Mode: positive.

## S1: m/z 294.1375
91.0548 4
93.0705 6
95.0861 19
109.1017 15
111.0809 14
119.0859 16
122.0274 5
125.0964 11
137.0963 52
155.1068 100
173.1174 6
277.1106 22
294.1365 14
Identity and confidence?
Composition C12H24NO5S+; not identified further. Confidence 0.96. Retention 2.9 min.
Annotated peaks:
91.0548: C7H7+
93.0705: C7H9+
95.0861: C7H11+
109.1017: C8H13+
111.0809: C7H11O+
119.0859: C9H11+
122.0274: C3H8NO2S+
125.0964: C8H13O+
137.0963: C9H13O+
155.1068: C9H15O2+
173.1174: C9H17O3+
277.1106: C12H21O5S+ loss of NH3
294.1365: precursor

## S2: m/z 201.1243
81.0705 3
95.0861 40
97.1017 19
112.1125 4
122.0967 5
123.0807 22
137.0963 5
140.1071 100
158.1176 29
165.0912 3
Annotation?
Composition C9H17N2O3+; not identified further. Confidence 1.00. Retention 3.0 min.
Annotated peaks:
95.0861: C7H11+
97.1017: C7H13+
122.0967: C8H12N+ loss of CH5NO3
123.0807: C8H11O+ loss of CH6N2O2
140.1071: C8H14NO+ loss of CH3NO2
158.1176: C8H16NO2+ loss of HNCO

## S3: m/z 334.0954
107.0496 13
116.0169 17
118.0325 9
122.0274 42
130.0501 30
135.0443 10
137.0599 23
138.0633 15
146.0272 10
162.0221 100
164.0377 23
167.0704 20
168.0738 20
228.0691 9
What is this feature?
Likely formula C13H19NO7S ([M+H]+, ion C13H20NO7S+). Confidence 0.95. Retention 3.0 min.
Annotated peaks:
107.0496: C7H7O+
116.0169: C4H6NOS+
118.0325: C4H8NOS+
122.0274: C3H8NO2S+
130.0501: C5H8NO3+
135.0443: C8H7O2+
137.0599: C8H9O2+
146.0272: C5H8NO2S+
162.0221: C5H8NO3S+
164.0377: C5H10NO3S+
167.0704: C9H11O3+
228.0691: C10H14NO3S+

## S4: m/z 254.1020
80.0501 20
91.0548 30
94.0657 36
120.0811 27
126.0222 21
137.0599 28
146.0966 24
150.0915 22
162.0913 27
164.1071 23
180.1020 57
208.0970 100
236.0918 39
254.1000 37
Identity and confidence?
Likely formula C12H15NO5 ([M+H]+, ion C12H16NO5+). Confidence 0.91. Retention 3.0 min.
Annotated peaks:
80.0501: C5H6N+
91.0548: C7H7+
94.0657: C6H8N+
120.0811: C8H10N+
137.0599: C8H9O2+
146.0966: C10H12N+
150.0915: C9H12NO+
162.0913: C10H12NO+ loss of C2H4O4
164.1071: C10H14NO+ loss of C2H2O4
180.1020: C10H14NO2+ loss of C2H2O3
208.0970: C11H14NO3+ loss of CH2O2
236.0918: C12H14NO4+ loss of H2O
254.1000: precursor
Structure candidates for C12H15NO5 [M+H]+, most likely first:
O=Cc1ccc(CO)n1CCCCC(=O)C(=O)O (in silico) 7%
2-(2-formylpyrrol-1-yl)heptanedioic acid, O=Cc1cccn1C(CCCCC(=O)O)C(=O)O 4%
none of these 89%

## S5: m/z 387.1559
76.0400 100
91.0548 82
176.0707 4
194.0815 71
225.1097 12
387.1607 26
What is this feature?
Composition C20H23N2O6+; not identified further. Confidence 0.98. Retention 3.0 min.
Annotated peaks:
76.0400: C2H6NO2+
91.0548: C7H7+
194.0815: C10H12NO3+
387.1607: precursor

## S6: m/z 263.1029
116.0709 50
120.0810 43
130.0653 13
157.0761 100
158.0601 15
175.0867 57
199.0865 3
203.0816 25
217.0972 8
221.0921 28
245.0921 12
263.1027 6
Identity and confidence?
Likely formula C13H14N2O4 ([M+H]+, ion C13H15N2O4+). Confidence 0.99. Retention 3.0 min.
Annotated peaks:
116.0709: C5H10NO2+
120.0810: C8H10N+
130.0653: C9H8N+
157.0761: C10H9N2+
158.0601: C10H8NO+
175.0867: C10H11N2O+ loss of C3H4O3
203.0816: C11H11N2O2+ loss of C2H4O2
217.0972: C12H13N2O2+ loss of CH2O2
221.0921: C11H13N2O3+ loss of C2H2O
245.0921: C13H13N2O3+ loss of H2O
263.1027: precursor
Structure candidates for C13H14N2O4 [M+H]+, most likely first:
CC(=O)N1C(C(=O)O)CC2(O)c3ccccc3NC12 40%
2-acetamido-3-(2-oxo-1,3-dihydroindol-3-yl)propanoic acid, CC(=O)NC(CC1C(=O)Nc2ccccc21)C(=O)O 16%
none of these 44%

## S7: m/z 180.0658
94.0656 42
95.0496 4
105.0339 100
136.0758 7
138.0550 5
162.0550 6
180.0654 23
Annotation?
Likely formula C9H9NO3 ([M+H]+, ion C9H10NO3+). Class: Benzene and substituted derivatives. Confidence 0.98. Retention 3.1 min.
Annotated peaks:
94.0656: C6H8N+ loss of C3H2O3
95.0496: C6H7O+ loss of C3H3NO2
105.0339: C7H5O+ loss of C2H5NO2
136.0758: C8H10NO+ loss of CO2
138.0550: C7H8NO2+ loss of C2H2O
162.0550: C9H8NO2+ loss of H2O
180.0654: precursor
Structure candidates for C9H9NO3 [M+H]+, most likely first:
4-Acetamidobenzoic acid, CC(=O)Nc1ccc(C(=O)O)cc1 39%
Hippuric acid, O=C(O)CNC(=O)c1ccccc1 5%
none of these 56%

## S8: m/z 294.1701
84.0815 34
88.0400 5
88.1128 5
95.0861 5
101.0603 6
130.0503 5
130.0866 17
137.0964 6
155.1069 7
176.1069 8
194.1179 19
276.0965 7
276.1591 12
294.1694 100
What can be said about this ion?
Composition C16H24NO4+; not identified further. Confidence 0.98. Retention 3.1 min.
Annotated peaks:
84.0815: C5H10N+
88.0400: C3H6NO2+
88.1128: C5H14N+
95.0861: C7H11+
101.0603: C5H9O2+
130.0503: C5H8NO3+
130.0866: C6H12NO2+
137.0964: C9H13O+
155.1069: C9H15O2+
176.1069: C11H14NO+
194.1179: C11H16NO2+
276.1591: C16H22NO3+ loss of H2O
294.1694: precursor

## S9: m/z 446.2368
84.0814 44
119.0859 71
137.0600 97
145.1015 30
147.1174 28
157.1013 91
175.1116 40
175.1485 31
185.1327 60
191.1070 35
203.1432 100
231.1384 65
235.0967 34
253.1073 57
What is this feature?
Composition C21H36NO9+; not identified further. Confidence 1.00. Retention 3.1 min.
Annotated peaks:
119.0859: C9H11+
137.0600: C8H9O2+
145.1015: C11H13+
147.1174: C11H15+
157.1013: C12H13+
175.1116: C12H15O+
175.1485: C13H19+
185.1327: C14H17+
191.1070: C12H15O2+
203.1432: C14H19O+
231.1384: C15H19O2+
235.0967: C13H15O4+
253.1073: C13H17O5+

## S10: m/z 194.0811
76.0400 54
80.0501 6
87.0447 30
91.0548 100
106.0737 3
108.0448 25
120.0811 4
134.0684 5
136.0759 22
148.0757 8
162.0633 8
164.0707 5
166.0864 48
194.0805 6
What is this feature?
Likely formula C10H11NO3 ([M+H]+, ion C10H12NO3+). Confidence 0.83. Retention 3.2 min.
Annotated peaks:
76.0400: C2H6NO2+
80.0501: C5H6N+
87.0447: C4H7O2+
91.0548: C7H7+
108.0448: C6H6NO+ loss of C4H6O2
120.0811: C8H10N+ loss of C2H2O3
136.0759: C8H10NO+ loss of C2H2O2
148.0757: C9H10NO+ loss of CH2O2
164.0707: C9H10NO2+ loss of CH2O
166.0864: C9H12NO2+ loss of CO
194.0805: precursor
Structure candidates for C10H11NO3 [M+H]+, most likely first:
Phenylacetylglycine, O=C(O)CNC(=O)Cc1ccccc1 28%
none of these 72%

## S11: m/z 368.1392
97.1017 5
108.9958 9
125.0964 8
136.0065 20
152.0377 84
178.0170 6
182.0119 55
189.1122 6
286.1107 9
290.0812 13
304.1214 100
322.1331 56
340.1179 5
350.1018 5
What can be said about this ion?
Likely formula C14H25NO8S ([M+H]+, ion C14H26NO8S+). Confidence 0.95. Retention 3.2 min.
Annotated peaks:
97.1017: C7H13+
108.9958: C2H5O3S+
125.0964: C8H13O+
136.0065: C3H6NO3S+
152.0377: C4H10NO3S+
178.0170: C5H8NO4S+
182.0119: C4H8NO5S+
189.1122: C9H17O4+
286.1107: C13H20NO4S+ loss of CH6O4
290.0812: C12H18O6S+•
304.1214: C13H22NO5S+ loss of CH2O2 + H2O
322.1331: C13H24NO6S+ loss of CH2O2
Structure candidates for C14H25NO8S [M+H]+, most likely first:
O=C(O)CCCCCCCC(=O)CC(NCCS(=O)(=O)O)C(=O)O (in silico) 16%
none of these 84%

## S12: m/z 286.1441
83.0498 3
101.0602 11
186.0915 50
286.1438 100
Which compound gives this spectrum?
Composition C17H20NO3+; not identified further. Confidence 0.99. Retention 3.2 min.
Annotated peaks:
83.0498: C5H7O+
101.0602: C5H9O2+
186.0915: C12H12NO+
286.1438: precursor

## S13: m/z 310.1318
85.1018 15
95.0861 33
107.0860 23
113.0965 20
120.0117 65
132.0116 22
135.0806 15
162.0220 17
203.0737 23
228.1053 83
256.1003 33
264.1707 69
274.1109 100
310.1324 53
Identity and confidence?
Likely formula C12H23NO6S ([M+H]+, ion C12H24NO6S+). Confidence 0.97. Retention 3.2 min.
Annotated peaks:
85.1018: C6H13+
95.0861: C7H11+
107.0860: C8H11+
113.0965: C7H13O+
120.0117: C3H6NO2S+
132.0116: C4H6NO2S+
135.0806: C9H11O+
162.0220: C5H8NO3S+
203.0737: C9H15O3S+
228.1053: C11H18NO2S+ loss of CH6O4
256.1003: C12H18NO3S+ loss of 3 H2O
274.1109: C12H20NO4S+ loss of 2 H2O
310.1324: precursor

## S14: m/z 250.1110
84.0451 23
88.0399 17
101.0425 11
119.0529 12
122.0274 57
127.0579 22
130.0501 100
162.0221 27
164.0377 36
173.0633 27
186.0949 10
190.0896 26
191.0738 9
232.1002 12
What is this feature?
Likely formula C10H19NO4S ([M+H]+, ion C10H20NO4S+). Class: Carboxylic acids and derivatives. Confidence 0.97. Retention 3.2 min.
Annotated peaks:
84.0451: C4H6NO+
88.0399: C3H6NO2+
101.0425: C5H9S+
119.0529: C5H11OS+
122.0274: C3H8NO2S+
127.0579: C7H11S+
130.0501: C5H8NO3+
162.0221: C5H8NO3S+ loss of C5H12O
164.0377: C5H10NO3S+ loss of C5H10O
173.0633: C8H13O2S+ loss of C2H7NO2
186.0949: C9H16NOS+ loss of CH2O2 + H2O
190.0896: C8H16NO2S+ loss of C2H4O2
191.0738: C8H15O3S+ loss of C2H5NO
232.1002: C10H18NO3S+ loss of H2O
Structure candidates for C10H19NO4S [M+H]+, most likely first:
CCCC(O)CSCC(NC(C)=O)C(=O)O (in silico) 15%
CC(=O)NC(CSCCC(C)(C)O)C(=O)O 4%
none of these 81%

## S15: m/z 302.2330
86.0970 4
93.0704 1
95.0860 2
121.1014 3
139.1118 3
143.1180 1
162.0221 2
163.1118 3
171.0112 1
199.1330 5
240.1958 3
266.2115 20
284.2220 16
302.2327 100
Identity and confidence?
Likely formula C16H31NO4 ([M+H]+, ion C16H32NO4+). Confidence 0.92. Retention 3.2 min.
Annotated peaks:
86.0970: C5H12N+
93.0704: C7H9+
95.0860: C7H11+
121.1014: C9H13+
139.1118: C9H15O+
163.1118: C11H15O+
199.1330: C11H19O3+
240.1958: C14H26NO2+ loss of C2H6O2
266.2115: C16H28NO2+ loss of 2 H2O
284.2220: C16H30NO3+ loss of H2O
302.2327: precursor

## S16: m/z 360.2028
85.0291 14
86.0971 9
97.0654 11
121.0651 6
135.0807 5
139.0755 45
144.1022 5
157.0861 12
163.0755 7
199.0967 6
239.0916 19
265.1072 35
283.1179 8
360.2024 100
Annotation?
Likely formula C17H29NO7 ([M+H]+, ion C17H30NO7+). Confidence 0.91. Retention 3.2 min.
Annotated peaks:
85.0291: C4H5O2+
86.0971: C5H12N+
97.0654: C6H9O+
121.0651: C8H9O+
135.0807: C9H11O+
139.0755: C8H11O2+
144.1022: C7H14NO2+
157.0861: C8H13O3+
163.0755: C10H11O2+
199.0967: C10H15O4+
265.1072: C14H17O5+ loss of C3H13NO2
283.1179: C14H19O6+ loss of C3H11NO
360.2024: precursor

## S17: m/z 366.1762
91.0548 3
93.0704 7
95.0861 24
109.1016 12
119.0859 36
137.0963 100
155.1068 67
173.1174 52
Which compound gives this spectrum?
Composition C15H28NO9+; not identified further. Confidence 0.97. Retention 3.3 min.
Annotated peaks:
93.0704: C7H9+
95.0861: C7H11+
109.1016: C8H13+
119.0859: C9H11+
137.0963: C9H13O+
155.1068: C9H15O2+
173.1174: C9H17O3+

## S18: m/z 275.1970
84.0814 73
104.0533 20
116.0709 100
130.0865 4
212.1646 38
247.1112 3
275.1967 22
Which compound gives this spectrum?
Likely formula C13H26N2O4 ([M+H]+, ion C13H27N2O4+). Class: Carboxylic acids and derivatives. Confidence 0.95. Retention 3.3 min.
Annotated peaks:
84.0814: C5H10N+
116.0709: C5H10NO2+
212.1646: C12H22NO2+ loss of CH5NO2
275.1967: precursor

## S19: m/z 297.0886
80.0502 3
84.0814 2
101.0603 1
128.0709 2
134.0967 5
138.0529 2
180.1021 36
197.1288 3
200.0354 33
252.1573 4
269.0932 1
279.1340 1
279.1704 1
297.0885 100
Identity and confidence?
Likely formula C11H18N2O4S ([M+Na]+, ion C11H18N2NaO4S+). This ion alone may not settle the call. Confidence 0.93. Retention 3.3 min.
Annotated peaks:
80.0502: C5H6N+
84.0814: C5H10N+
101.0603: C5H9O2+
128.0709: C6H10NO2+
134.0967: C9H12N+
138.0529: C5H9NNaO2+
180.1021: C10H14NO2+
197.1288: C10H17N2O2+ loss of CHNaO2S
200.0354: C6H11NNaO3S+ loss of C5H7NO
297.0885: precursor

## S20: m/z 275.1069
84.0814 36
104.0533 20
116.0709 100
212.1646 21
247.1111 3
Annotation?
Likely formula C11H18N2O4S ([M+H]+, ion C11H19N2O4S+). Confidence 0.91. Retention 3.3 min.
Annotated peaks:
84.0814: C5H10N+
104.0533: C4H10NS+
116.0709: C5H10NO2+
Structure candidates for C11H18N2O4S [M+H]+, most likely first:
CSCCC(NC=O)C(=O)N1CCCC1C(=O)O (in silico) 23%
none of these 77%

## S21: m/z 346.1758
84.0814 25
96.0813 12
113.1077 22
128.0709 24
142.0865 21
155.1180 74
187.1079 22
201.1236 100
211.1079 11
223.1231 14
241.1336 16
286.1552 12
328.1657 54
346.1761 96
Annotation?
Likely formula C18H23N3O4 ([M+H]+, ion C18H24N3O4+). Confidence 0.90. Retention 3.3 min.
Annotated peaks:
84.0814: C5H10N+
96.0813: C6H10N+
113.1077: C6H13N2+
128.0709: C6H10NO2+
142.0865: C7H12NO2+
155.1180: C8H15N2O+
187.1079: C8H15N2O3+
201.1236: C9H17N2O3+
211.1079: C10H15N2O3+
223.1231: C15H15N2+
241.1336: C15H17N2O+
286.1552: C16H20N3O2+ loss of C2H4O2
328.1657: C18H22N3O3+ loss of H2O
346.1761: precursor

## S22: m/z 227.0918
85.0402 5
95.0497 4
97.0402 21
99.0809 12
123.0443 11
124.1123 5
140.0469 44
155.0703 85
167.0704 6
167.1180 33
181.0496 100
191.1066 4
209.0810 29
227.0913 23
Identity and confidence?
Likely formula C11H14O5 ([M+H]+, ion C11H15O5+). Class: Organooxygen compounds. Confidence 0.95. Retention 3.3 min.
Annotated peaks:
99.0809: C6H11O+
123.0443: C7H7O2+
140.0469: C7H8O3+•
155.0703: C8H11O3+ loss of C3H4O2
167.0704: C9H11O3+ loss of C2H4O2
181.0496: C9H9O4+ loss of C2H6O
209.0810: C11H13O4+ loss of H2O
227.0913: precursor
Structure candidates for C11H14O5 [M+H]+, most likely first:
COc1cc(C(=O)CCO)cc(OC)c1O 40%
none of these 60%

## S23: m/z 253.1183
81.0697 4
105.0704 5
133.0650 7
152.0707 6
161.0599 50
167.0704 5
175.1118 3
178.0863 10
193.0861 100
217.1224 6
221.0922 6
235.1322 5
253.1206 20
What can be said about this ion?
Likely formula C12H16N2O4 ([M+H]+, ion C12H17N2O4+). Confidence 0.94. Retention 3.4 min.
Annotated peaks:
81.0697: C6H9+
105.0704: C8H9+
133.0650: C9H9O+
152.0707: C8H10NO2+
161.0599: C10H9O2+ loss of C2H8N2O2
167.0704: C9H11O3+ loss of C3H6N2O
178.0863: C10H12NO2+ loss of C2H5NO2
193.0861: C11H13O3+ loss of CH4N2O
221.0922: C11H13N2O3+ loss of CH4O
253.1206: precursor

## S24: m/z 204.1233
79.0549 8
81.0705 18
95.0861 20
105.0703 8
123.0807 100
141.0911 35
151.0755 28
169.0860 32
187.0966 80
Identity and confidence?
Composition C9H18NO4+; not identified further. Confidence 1.00. Retention 3.4 min.
Annotated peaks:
79.0549: C6H7+
81.0705: C6H9+
95.0861: C7H11+
105.0703: C8H9+ loss of CH9NO4
123.0807: C8H11O+ loss of CH7NO3
141.0911: C8H13O2+ loss of CH5NO2
151.0755: C9H11O2+ loss of 2 H2O + NH3
169.0860: C9H13O3+ loss of H2O + NH3
187.0966: C9H15O4+ loss of NH3

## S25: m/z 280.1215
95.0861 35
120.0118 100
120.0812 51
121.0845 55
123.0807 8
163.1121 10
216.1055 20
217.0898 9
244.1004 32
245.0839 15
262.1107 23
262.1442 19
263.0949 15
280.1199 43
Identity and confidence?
Likely formula C11H21NO5S ([M+H]+, ion C11H22NO5S+). Class: Carboxylic acids and derivatives. Confidence 0.92. Retention 3.4 min.
Annotated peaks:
95.0861: C7H11+
120.0118: C3H6NO2S+
120.0812: C8H10N+
123.0807: C8H11O+
216.1055: C10H18NO2S+ loss of CH2O2 + H2O
217.0898: C10H17O3S+ loss of CH5NO2
244.1004: C11H18NO3S+ loss of 2 H2O
245.0839: C11H17O4S+ loss of H2O + NH3
262.1107: C11H20NO4S+ loss of H2O
263.0949: C11H19O5S+ loss of NH3
280.1199: precursor
Structure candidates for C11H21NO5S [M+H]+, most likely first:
CCCCCC(O)C(SCC(N)C(=O)O)C(=O)O (in silico) 15%
none of these 85%

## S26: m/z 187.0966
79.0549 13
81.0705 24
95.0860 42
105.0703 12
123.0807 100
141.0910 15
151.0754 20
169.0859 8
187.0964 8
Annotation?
Composition C9H15O4+; not identified further. Confidence 1.00. Co-elutes with S24, which gives this ion as a fragment: possibly formed in the source. Retention 3.4 min.
Annotated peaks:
79.0549: C6H7+
81.0705: C6H9+
95.0860: C7H11+ loss of C2H4O4
105.0703: C8H9+ loss of CH6O4
123.0807: C8H11O+ loss of CH2O2 + H2O
141.0910: C8H13O2+ loss of CH2O2
151.0754: C9H11O2+ loss of 2 H2O
169.0859: C9H13O3+ loss of H2O
187.0964: precursor

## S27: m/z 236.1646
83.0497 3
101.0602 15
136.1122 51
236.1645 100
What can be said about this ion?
Composition C14H22NO2+; not identified further. Confidence 1.00. Retention 3.4 min.
Annotated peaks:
83.0497: C5H7O+
101.0602: C5H9O2+
136.1122: C9H14N+
236.1645: precursor

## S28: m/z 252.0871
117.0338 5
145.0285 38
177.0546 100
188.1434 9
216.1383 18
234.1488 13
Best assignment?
Composition C12H14NO5+; not identified further. Confidence 0.99. Retention 3.4 min.
Annotated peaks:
117.0338: C8H5O+
145.0285: C9H5O2+
177.0546: C10H9O3+ loss of C2H5NO2

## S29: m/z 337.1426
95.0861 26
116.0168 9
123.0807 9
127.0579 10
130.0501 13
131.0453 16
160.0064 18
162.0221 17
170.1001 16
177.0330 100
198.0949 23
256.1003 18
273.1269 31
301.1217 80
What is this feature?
Likely formula C13H24N2O6S ([M+H]+, ion C13H25N2O6S+). Confidence 0.99. Retention 3.5 min.
Annotated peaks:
95.0861: C7H11+
116.0168: C4H6NOS+
123.0807: C8H11O+
127.0579: C7H11S+
130.0501: C5H8NO3+
131.0453: C4H7N2O3+
160.0064: C5H6NO3S+
162.0221: C5H8NO3S+
170.1001: C9H16NS+
198.0949: C10H16NOS+
256.1003: C12H18NO3S+ loss of CH7NO3
273.1269: C12H21N2O3S+ loss of CH2O2 + H2O
301.1217: C13H21N2O4S+ loss of 2 H2O
Structure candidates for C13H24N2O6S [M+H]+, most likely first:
CCCCCC(O)C(SCC(N)C(=O)NCC(=O)O)C(=O)O (in silico) 13%
none of these 87%

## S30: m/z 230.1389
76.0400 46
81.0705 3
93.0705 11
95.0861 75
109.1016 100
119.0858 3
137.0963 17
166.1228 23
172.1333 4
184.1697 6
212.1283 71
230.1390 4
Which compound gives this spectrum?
Likely formula C11H19NO4 ([M+H]+, ion C11H20NO4+). Confidence 0.96. Retention 3.5 min.
Annotated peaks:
76.0400: C2H6NO2+
93.0705: C7H9+
95.0861: C7H11+
109.1016: C8H13+
137.0963: C9H13O+ loss of C2H7NO3
166.1228: C10H16NO+ loss of CH2O2 + H2O
172.1333: C9H18NO2+ loss of C2H2O2
212.1283: C11H18NO3+ loss of H2O
230.1390: precursor

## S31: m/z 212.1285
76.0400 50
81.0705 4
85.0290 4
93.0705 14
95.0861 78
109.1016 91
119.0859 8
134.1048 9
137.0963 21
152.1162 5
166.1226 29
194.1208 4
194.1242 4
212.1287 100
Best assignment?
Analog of *N=CC(=O)O with * = one 8:1 acyl chain; mass difference +14.0157, +CH2. That gives C11H17NO3 ([M+H]+). Treat the relationship as a lead only. Co-elutes with S30, which gives this ion as a fragment: possibly formed in the source. Retention 3.5 min.
Annotated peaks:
76.0400: C2H6NO2+
81.0705: C6H9+
93.0705: C7H9+
95.0861: C7H11+
109.1016: C8H13+
119.0859: C9H11+ loss of C2H7NO3
137.0963: C9H13O+ loss of C2H5NO2
166.1226: C10H16NO+ loss of CH2O2
212.1287: precursor

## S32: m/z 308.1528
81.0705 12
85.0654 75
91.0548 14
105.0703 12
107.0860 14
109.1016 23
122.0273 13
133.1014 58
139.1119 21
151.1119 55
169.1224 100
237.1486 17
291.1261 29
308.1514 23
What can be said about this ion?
Likely formula C13H25NO5S ([M+H]+, ion C13H26NO5S+). Confidence 0.94. Retention 3.5 min.
Annotated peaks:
81.0705: C6H9+
85.0654: C5H9O+
91.0548: C7H7+
105.0703: C8H9+
107.0860: C8H11+
109.1016: C8H13+
122.0273: C3H8NO2S+
133.1014: C10H13+
139.1119: C9H15O+
151.1119: C10H15O+
169.1224: C10H17O2+
291.1261: C13H23O5S+ loss of NH3
308.1514: precursor

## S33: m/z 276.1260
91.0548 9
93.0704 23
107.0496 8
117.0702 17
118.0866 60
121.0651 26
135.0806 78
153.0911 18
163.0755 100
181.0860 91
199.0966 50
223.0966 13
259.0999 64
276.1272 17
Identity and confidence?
Composition C12H22NO4S+; not identified further. Confidence 0.99. Retention 3.5 min.
Annotated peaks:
91.0548: C7H7+
93.0704: C7H9+
107.0496: C7H7O+
117.0702: C9H9+
121.0651: C8H9O+
135.0806: C9H11O+
153.0911: C9H13O2+
163.0755: C10H11O2+
181.0860: C10H13O3+ loss of C2H9NOS
199.0966: C10H15O4+ loss of C2H7NS
259.0999: C12H19O4S+ loss of NH3
276.1272: precursor

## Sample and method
Source: Mus musculus
Instrument: Q Exactive
Study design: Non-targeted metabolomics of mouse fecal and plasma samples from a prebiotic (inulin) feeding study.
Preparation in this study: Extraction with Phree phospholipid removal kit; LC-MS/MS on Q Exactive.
Extract: Phree phospholipid removal kit
Treatment: inulin prebiotic
Study: Plasma and Fecal Samples
Repository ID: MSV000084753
